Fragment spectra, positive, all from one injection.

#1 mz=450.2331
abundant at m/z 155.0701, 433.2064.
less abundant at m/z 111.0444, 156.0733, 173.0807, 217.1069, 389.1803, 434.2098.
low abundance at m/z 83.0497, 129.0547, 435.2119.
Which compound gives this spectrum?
Ion formula C18H37NNaO10+; adduct and structure open. Another ion of the same compound would help confirm this. (p = 0.95). Retention time: 2.7 min.
Fragment ions: m/z 111.0444 C6H7O2+; m/z 155.0701 C8H11O3+; m/z 389.1803 C16H30NaO9+; m/z 433.2064 C18H34NaO10+

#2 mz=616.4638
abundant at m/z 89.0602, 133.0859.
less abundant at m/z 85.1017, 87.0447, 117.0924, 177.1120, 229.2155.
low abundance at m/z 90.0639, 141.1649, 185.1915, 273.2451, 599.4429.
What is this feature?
Likely formula C30H62O11 ([M+NH4]+, ion C30H66NO11+). Likely class: Organooxygen compounds. (p = 0.97). Retention time: 6.1 min.
Fragment ions: m/z 85.1017 C6H13+; m/z 87.0447 C4H7O2+; m/z 89.0602 C4H9O2+; m/z 117.0924 C6H13O2+; m/z 133.0859 C6H13O3+
Candidates for C30H62O11 [M+NH4]+, with the chance of each: 0.46 CCCCCCCCCCOCCOCCOCCOCCOCCOCCOCCOCCOCCOCCO; 0.54 none of these

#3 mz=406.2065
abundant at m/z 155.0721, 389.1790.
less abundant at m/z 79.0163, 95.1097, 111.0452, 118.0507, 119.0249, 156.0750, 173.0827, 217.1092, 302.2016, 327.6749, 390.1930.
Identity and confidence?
Ion formula C16H33NNaO9+; adduct and structure open. Another ion of the same compound would help confirm this. (p = 0.98). Retention time: 2.6 min.
Fragment ions: m/z 79.0163 C3H4NaO+; m/z 111.0452 C6H7O2+; m/z 118.0507 C4H8NO3+; m/z 389.1790 C16H30NaO9+

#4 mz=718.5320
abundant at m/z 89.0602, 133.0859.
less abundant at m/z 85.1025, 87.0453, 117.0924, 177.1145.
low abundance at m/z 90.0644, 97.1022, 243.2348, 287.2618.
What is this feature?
Likely formula C35H72O13 ([M+NH4]+, ion C35H76NO13+). (p = 0.96). Retention time: 6.4 min.
Fragment ions: m/z 85.1025 C6H13+; m/z 87.0453 C4H7O2+; m/z 89.0602 C4H9O2+; m/z 117.0924 C6H13O2+; m/z 133.0859 C6H13O3+
Candidates for C35H72O13 [M+NH4]+, with the chance of each: 0.48 CCCCCCCCCCCOCCOCCOCCOCCOCCOCCOCCOCCOCCOCCOCCOCCO; 0.52 none of these

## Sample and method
Organism: Homo sapiens
Acquired on: Q Exactive
Study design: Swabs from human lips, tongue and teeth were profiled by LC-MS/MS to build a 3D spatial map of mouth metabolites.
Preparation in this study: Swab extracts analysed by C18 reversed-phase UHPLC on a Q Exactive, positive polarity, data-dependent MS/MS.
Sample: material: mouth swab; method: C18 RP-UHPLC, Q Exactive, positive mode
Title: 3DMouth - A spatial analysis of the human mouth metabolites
